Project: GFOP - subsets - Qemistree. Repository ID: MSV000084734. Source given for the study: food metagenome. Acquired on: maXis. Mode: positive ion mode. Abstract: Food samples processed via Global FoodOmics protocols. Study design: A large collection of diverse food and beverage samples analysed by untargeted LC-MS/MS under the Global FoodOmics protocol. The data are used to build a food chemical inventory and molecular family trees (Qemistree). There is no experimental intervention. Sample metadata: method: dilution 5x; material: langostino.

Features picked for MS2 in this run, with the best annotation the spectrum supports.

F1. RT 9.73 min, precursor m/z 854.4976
[117.0700, 334], [119.0853, 432] [C9H11+], [131.0855, 589] [C10H11+]
[145.1011, 434] [C11H13+], [159.1166, 363], [184.0731, 1316]
[201.1635, 492] [C15H21+], [359.2582, 480] [C23H35O3+], [385.2736, 2539] [C25H37O3+]
[386.2776, 651], [398.2689, 471] [C25H36NO3+], [669.4886, 10000] [C45H65O4+]
[670.4923, 5259], [671.4946, 1274]
-> [M+H]+ of PS 42:11, C48H72NO10P (rule-based lipid annotation).

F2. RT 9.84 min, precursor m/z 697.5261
[86.0967, 491] [C5H12N+], [146.9812, 2424] [C2H5NaO4P+], [184.0719, 997]
[359.2563, 1339], [474.4692, 533], [514.4597, 10000]
[515.4638, 2983], [516.4686, 609], [553.4662, 657]
[554.4669, 473], [638.4525, 8999] [C34H66NNaO6P+], [639.4557, 3669]
[640.4559, 673], [697.5252, 4939] [C37H75N2NaO6P+ (precursor)]
-> Lipid SM 32:1;O2 (C37H75N2O6P, [M+Na]+); chains and positions are not fixed.

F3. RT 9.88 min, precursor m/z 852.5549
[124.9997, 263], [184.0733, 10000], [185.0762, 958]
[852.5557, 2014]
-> phosphatidylcholine; PC 42:11; C50H78NO8P; [M+H]+.

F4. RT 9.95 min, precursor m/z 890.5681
[86.0972, 630] [C5H12N+], [131.0853, 216], [133.1016, 229]
[146.9811, 967] [C2H5NaO4P+], [184.0723, 1639], [373.2737, 806] [C24H37O3+]
[707.5020, 10000], [708.5053, 5093], [709.5087, 1282]
[710.5159, 254], [831.4944, 8594] [C41H78NaO11P2+], [832.4978, 4399]
[833.5004, 1271], [890.5682, 8379] [C44H87NNaO11P2+ (precursor)]
-> Ion C44H87NNaO11P2+; neutral C44H87NO11P2, RDBE 3; structure open.

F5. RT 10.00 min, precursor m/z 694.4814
[119.0852, 486] [C9H11+], [121.1012, 530] [C9H13+], [131.0852, 669] [C10H11+]
[133.1010, 483] [C10H13+], [135.1162, 470] [C10H15+], [145.1015, 471] [C11H13+]
[159.1166, 475] [C12H15+], [201.1637, 610] [C15H21+], [238.2528, 1031] [C16H32N+]
[251.2369, 1615] [C17H31O+], [336.2295, 2252] [C16H35NO4P+], [359.2578, 10000] [C23H35O3+]
[360.2613, 2632], [553.4624, 1058] [C37H61O3+]
-> Lipid PE O-34:6 (C39H68NO7P, [M+H]+); chains and positions are not fixed.

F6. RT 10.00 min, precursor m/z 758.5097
[86.0977, 278], [146.9816, 636] [C2H5NaO4P+], [184.0729, 10000]
[185.0758, 618], [186.0787, 216], [337.2732, 589] [C21H37O3+]
[553.4611, 389], [575.4442, 1134], [576.4479, 402]
[621.4872, 2452], [622.4919, 607], [699.4366, 2386] [C39H65NaO7P+]
[700.4393, 991], [758.5106, 1586] [C42H74NNaO7P+ (precursor)]
-> Composition C42H74NNaO7P+; not identified further.

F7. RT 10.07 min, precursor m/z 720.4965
[119.0854, 654] [C9H11+], [131.0855, 568] [C10H11+], [133.1009, 592] [C10H13+]
[145.1000, 549], [147.1160, 530] [C11H15+], [184.0726, 4758]
[201.1637, 653] [C15H21+], [264.2682, 933] [C18H34N+], [277.2520, 584] [C19H33O+]
[359.2577, 10000] [C23H35O3+], [360.2615, 2311], [362.2457, 2043] [C18H37NO4P+]
[579.4781, 1375] [C39H63O3+], [580.4823, 522]
-> Composition C41H71NO7P+; not identified further. Likely class: Glycerophospholipids.

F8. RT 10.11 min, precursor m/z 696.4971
[71.0877, 351], [85.1020, 401] [C6H13+], [131.0853, 273]
[184.0725, 2334], [328.2634, 1039] [C22H34NO+], [336.2277, 315]
[359.2574, 1284] [C23H35O3+], [360.2617, 279], [369.2385, 421] [C17H38O6P+]
[514.4625, 408] [C34H60NO2+], [555.4775, 10000] [C37H63O3+], [556.4807, 4263]
[557.4854, 879], [638.4527, 479] [C36H65NO6P+]
-> Composition C39H71NO7P+; not identified further. Likely class: Glycerophospholipids.

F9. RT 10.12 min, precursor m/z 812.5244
[184.0729, 10000], [185.0766, 535], [385.2737, 598] [C25H37O3+]
[671.5034, 2620] [C45H67O4+], [672.5066, 1246], [673.5099, 338]
-> Composition C47H75NO8P+; not identified further. Likely class: Glycerophospholipids.

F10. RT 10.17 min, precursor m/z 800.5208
[86.0973, 278], [146.9810, 1725] [C2H5NaO4P+], [184.0730, 10000]
[185.0755, 666], [311.2590, 257], [595.4735, 542] [C39H63O4+]
[596.4773, 236], [617.4543, 2781], [618.4584, 1115]
[619.4622, 224], [659.5029, 314], [741.4487, 1848] [C41H67NaO8P+]
[742.4512, 827], [800.5209, 2369] [C44H76NNaO8P+ (precursor)]
-> Composition C44H76NNaO8P+; not identified further. Likely class: Glycerophospholipids.

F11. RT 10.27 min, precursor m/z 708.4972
[119.0853, 544] [C9H11+], [121.1015, 560] [C9H13+], [129.0555, 532] [C6H9O3+]
[131.0851, 601] [C10H11+], [145.1014, 498] [C11H13+], [184.0730, 6123]
[201.1632, 650] [C15H21+], [252.2683, 1083] [C17H34N+], [265.2527, 1488] [C18H33O+]
[350.2458, 1995] [C17H37NO4P+], [359.2583, 10000] [C23H35O3+], [360.2609, 2520]
[567.4756, 1083], [568.4809, 557]
-> Composition C40H71NO7P+; not identified further. Likely class: Glycerophospholipids.

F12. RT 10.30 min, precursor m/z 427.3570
[137.0952, 483] [C9H13O+], [149.0962, 1410] [C10H13O+], [163.1118, 1118] [C11H15O+]
[165.0903, 10000] [C10H13O2+], [166.0932, 1034], [173.1320, 464] [C13H17+]
[177.0891, 1562], [179.1068, 580] [C11H15O2+], [191.1058, 1462] [C12H15O2+]
[203.1034, 528], [205.1219, 1388] [C13H17O2+], [219.1365, 1008]
[231.1380, 399], [427.3514, 840]
-> Composition C29H47O2+; not identified further. Likely class: Prenol lipids.
Ranked candidates for C29H46O2 [M+H]+: CC(C)=CCCC(C)=CCCC(C)CCCC1(C)CCc2c(C)c(O)c(C)c(C)c2O1: 0.48 | none of these: 0.52

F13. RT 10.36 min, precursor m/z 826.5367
[146.9812, 976] [C2H5NaO4P+], [184.0728, 10000], [185.0760, 469]
[621.4911, 244], [643.4695, 1344], [644.4722, 634]
[767.4648, 1004] [C43H69NaO8P+], [768.4649, 452], [826.5369, 1418] [C46H78NNaO8P+ (precursor)]
-> Composition C46H78NNaO8P+; not identified further. Likely class: Glycerophospholipids. Another ion of the same compound would help confirm this.

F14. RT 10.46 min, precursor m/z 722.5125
[83.0864, 541] [C6H11+], [97.1014, 1107] [C7H13+], [111.1169, 698] [C8H15+]
[173.0214, 506] [C3H10O6P+], [184.0732, 1614], [277.2522, 2249] [C19H33O+]
[279.2674, 410] [C19H35O+], [328.2638, 1179] [C22H34NO+], [359.2577, 2922] [C23H35O3+]
[360.2614, 662], [362.2450, 1271] [C18H37NO4P+], [581.4935, 10000] [C39H65O3+]
[582.4963, 4434], [583.5005, 889]
-> Composition C41H73NO7P+; not identified further. Likely class: Glycerophospholipids.

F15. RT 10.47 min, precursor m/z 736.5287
[184.0731, 10000], [185.0761, 635], [313.2740, 601] [C19H37O3+]
[359.2578, 1294] [C23H35O3+], [360.2608, 339], [376.2618, 280]
[597.4886, 2290] [C39H65O4+], [598.4932, 770], [736.5305, 673] [C42H75NO7P+ (precursor)]
-> Lipid: PC O-34:6 (C42H74NO7P, [M+H]+).

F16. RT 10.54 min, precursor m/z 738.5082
[95.0858, 303], [119.0858, 271], [131.0850, 380]
[184.0730, 4551], [201.1633, 382], [239.2369, 557] [C16H31O+]
[313.2740, 3401] [C19H37O3+], [314.2767, 717], [328.2636, 656] [C22H34NO+]
[359.2571, 454] [C23H35O3+], [367.2847, 266], [597.4885, 10000] [C39H65O4+]
[598.4915, 4314], [599.4936, 915]
-> Composition C41H73NO8P+; not identified further. Likely class: Glycerophospholipids.

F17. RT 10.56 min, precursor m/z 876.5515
[86.0992, 272], [125.0006, 201], [146.9816, 1063] [C2H5NaO4P+]
[184.0732, 10000], [185.0763, 385], [671.5006, 291]
[693.4871, 2568], [694.4901, 1236], [695.4930, 440]
[817.4776, 1815] [C47H71NaO8P+], [818.4817, 794], [819.4879, 267]
[876.5512, 2432] [C50H80NNaO8P+ (precursor)]
-> Composition C50H80NNaO8P+; not identified further. Likely class: Glycerophospholipids.

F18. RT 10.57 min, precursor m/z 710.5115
[131.0851, 422] [C10H11+], [184.0728, 10000], [185.0767, 609]
[265.2517, 391], [345.2425, 759] [C22H33O3+], [346.2468, 367]
[350.2437, 589] [C17H37NO4P+], [359.2591, 2426] [C23H35O3+], [360.2619, 623]
[567.4848, 407], [569.4935, 2852] [C38H65O3+], [570.4982, 1250]
[571.4989, 458], [573.4861, 1168] [C37H65O4+]
-> Composition C40H73NO7P+; not identified further. Likely class: Glycerophospholipids.

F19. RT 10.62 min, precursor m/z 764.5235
[121.1011, 264], [131.0853, 297], [184.0729, 10000]
[185.0761, 608], [201.1635, 346], [265.2522, 586] [C18H33O+]
[328.2631, 579] [C22H34NO+], [339.2891, 3140] [C21H39O3+], [340.2929, 769]
[359.2576, 334], [623.5038, 9976] [C41H67O4+], [624.5074, 4688]
[625.5104, 1042], [762.5432, 764]
-> Composition C43H75NO8P+; not identified further. Likely class: Glycerophospholipids.

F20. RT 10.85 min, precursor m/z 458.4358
[93.0736, 588], [95.0873, 616], [133.1015, 893] [C10H13+]
[268.2581, 547], [280.2988, 1093] [C19H38N+], [292.2992, 1281] [C20H38N+]
[293.3052, 616], [294.2727, 561], [296.2953, 782] [C19H38NO+]
[458.4359, 10000] [C31H56NO+ (precursor)]
-> Composition C31H56NO+; not identified further.
Ranked candidates for C31H55NO [M+H]+: CC(C)CCCC(C)C1CCC2C3CCC4C(C)C5(CCC4(C)C3CCC12C)NC(C)CO5: 0.04 | CC(C)CCCC(C)C1CCC2C3CCC4CC(N5CCOCC5)CCC4(C)C3CCC12C: 0.03 | CC(CCCC(C)C1CCC2C3CC=C4CC(O)CCC4(C)C3CCC12C)CCCN(C)C: 0.03 | none of these: 0.90

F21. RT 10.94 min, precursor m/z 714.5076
[95.0861, 351], [184.0727, 10000], [185.0755, 673]
[239.2409, 450], [304.2639, 530] [C20H34NO+], [313.2771, 370]
[536.5323, 424], [554.5554, 333], [570.4961, 475]
[573.4886, 7778] [C37H65O4+], [574.4937, 2634], [575.4802, 340]
[712.4926, 384], [712.5411, 845]
-> Composition C39H73NO8P+; not identified further. Likely class: Glycerophospholipids.

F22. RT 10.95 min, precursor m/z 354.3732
[88.0762, 197] [C4H10NO+], [98.0971, 318] [C6H12N+], [102.0916, 388] [C5H12NO+]
[284.2994, 269], [285.2985, 206], [298.3109, 480] [C19H40NO+]
[336.3625, 1015] [C23H46N+], [354.3733, 10000] [C23H48NO+ (precursor)]
-> Likely formula C23H47NO ([M+H]+, ion C23H48NO+).

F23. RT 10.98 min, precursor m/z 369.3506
[95.0858, 2045] [C7H11+], [105.0703, 1589] [C8H9+], [109.1018, 2998] [C8H13+]
[121.1002, 1595] [C9H13+], [123.1175, 1541] [C9H15+], [133.1004, 3660] [C10H13+]
[135.1166, 2651] [C10H15+], [147.1167, 10000] [C11H15+], [149.1329, 1476] [C11H17+]
[161.1317, 5215] [C12H17+], [175.1476, 3506] [C13H19+], [201.1611, 1313]
[215.1780, 1418], [369.3520, 5347] [C27H45+ (precursor)]
-> Composition C27H45+; not identified further. Likely class: Steroids and steroid derivatives.

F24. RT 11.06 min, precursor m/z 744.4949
[120.9658, 2460], [145.9978, 1135] [C2H6NNaO3P+], [164.0076, 5972] [C2H8NNaO4P+]
[184.0732, 7783], [279.2680, 1804] [C19H35O+], [385.2741, 1276] [C25H37O3+]
[461.2045, 2260] [C23H35NaO6P+], [581.4940, 1398] [C39H65O3+], [603.4745, 3267] [C39H64NaO3+]
[604.4786, 1589], [607.5086, 4490], [701.4536, 10000] [C39H67NaO7P+]
[702.4548, 3989], [744.4936, 8711] [C41H72NNaO7P+ (precursor)]
-> Composition C41H72NNaO7P+; not identified further. Likely class: Glycerophospholipids.

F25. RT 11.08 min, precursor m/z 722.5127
[119.0859, 497] [C9H11+], [121.1009, 600] [C9H13+], [129.0553, 452] [C6H9O3+]
[131.0851, 645] [C10H11+], [135.1164, 471] [C10H15+], [145.1013, 506] [C11H13+]
[201.1630, 577] [C15H21+], [266.2837, 1196] [C18H36N+], [279.2682, 1525] [C19H35O+]
[359.2580, 10000] [C23H35O3+], [360.2610, 2632], [364.2615, 2290] [C18H39NO4P+]
[581.4928, 1133] [C39H65O3+], [582.4968, 523]
-> Likely formula C41H72NO7P ([M+H]+, ion C41H73NO7P+). Likely class: Glycerophospholipids.

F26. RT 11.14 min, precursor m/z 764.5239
[95.0858, 202], [119.0859, 216], [131.0855, 226]
[184.0731, 5791], [185.0752, 371], [239.2377, 475] [C16H31O+]
[282.2774, 204], [313.2743, 453] [C19H37O3+], [354.2791, 559] [C24H36NO+]
[385.2732, 340], [623.5041, 10000] [C41H67O4+], [624.5068, 4651]
[625.5109, 914], [762.5461, 265]
-> Composition C43H75NO8P+; not identified further. Likely class: Glycerophospholipids.

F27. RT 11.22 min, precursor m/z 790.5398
[164.0077, 242], [184.0728, 10000], [185.0758, 529]
[646.4885, 436], [649.5190, 3645] [C43H69O4+], [650.5222, 1791]
[651.5284, 470], [744.4697, 248], [787.5087, 269]
[788.6155, 472]
-> Composition C45H77NO8P+; not identified further. Likely class: Glycerophospholipids.

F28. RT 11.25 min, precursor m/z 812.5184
[120.9659, 2245], [146.9804, 2825], [164.0075, 7295] [C2H8NNaO4P+]
[184.0723, 10000], [624.5053, 3767], [633.4838, 2651]
[649.5198, 3892] [C43H69O4+], [671.5009, 9517], [672.5046, 5303]
[757.4760, 1993] [C42H71NaO8P+], [769.4796, 6074] [C43H71NaO8P+], [770.4802, 3079]
[810.6034, 2085], [812.5196, 9204] [C45H76NNaO8P+ (precursor)]
-> Composition C45H76NNaO8P+; not identified further. Likely class: Glycerophospholipids.

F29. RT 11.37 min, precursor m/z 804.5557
[184.0726, 10000], [185.0757, 574], [207.9972, 264]
[623.5049, 1024] [C41H67O4+], [624.5079, 297], [804.5530, 1108] [C46H79NO8P+ (precursor)]
-> Fragments are those of a phosphatidylcholine. Mass fits PC 38:7, C46H78NO8P, as [M+H]+. Only the total of carbons and double bonds is known.

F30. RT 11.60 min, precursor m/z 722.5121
[95.0853, 574] [C7H11+], [107.0866, 595], [119.0845, 539] [C9H11+]
[121.1015, 595] [C9H13+], [129.0550, 670] [C6H9O3+], [131.0851, 715] [C10H11+]
[145.0996, 616], [266.2845, 936] [C18H36N+], [279.2684, 1456] [C19H35O+]
[359.2583, 10000] [C23H35O3+], [360.2621, 2507], [364.2618, 1987]
[365.2616, 529], [581.4941, 893] [C39H65O3+]
-> Likely formula C41H72NO7P ([M+H]+, ion C41H73NO7P+). Likely class: Glycerophospholipids.

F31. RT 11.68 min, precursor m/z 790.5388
[164.0058, 359], [167.9789, 244], [184.0730, 10000]
[185.0751, 614], [185.9902, 249], [265.2520, 281]
[354.2813, 303], [646.4924, 333], [649.5211, 4900] [C43H69O4+]
[650.5239, 2344], [651.5262, 624], [744.4559, 234]
[787.5062, 430], [788.6123, 762]
-> Composition C45H77NO8P+; not identified further. Likely class: Glycerophospholipids.

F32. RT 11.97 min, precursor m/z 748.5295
[120.9666, 836], [164.0103, 1589] [C4H7NO4P+], [184.0727, 4390]
[201.1620, 1329], [359.2586, 10000] [C23H35O3+], [360.2641, 2262]
[390.2750, 2240] [C20H41NO4P+], [462.2080, 801], [604.4788, 1385]
[607.5080, 1351] [C41H67O3+], [702.4543, 2922], [703.4627, 1112]
[745.4996, 3394], [746.5025, 1194]
-> Composition C43H75NO7P+; not identified further. Likely class: Glycerophospholipids.

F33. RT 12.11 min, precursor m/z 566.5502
[196.2057, 1091] [C13H26N+], [208.2056, 10000] [C14H26N+], [209.2089, 1710]
[224.2361, 669] [C15H30N+], [226.2153, 1726], [227.2202, 317]
[236.2368, 4380] [C16H30N+], [237.2400, 1124], [254.2472, 1169] [C16H32NO+]
[255.2511, 223], [264.2704, 211], [548.5411, 853] [C36H70NO2+]
-> Likely formula C36H71NO3 ([M+H]+, ion C36H72NO3+). Likely class: Sphingolipids.
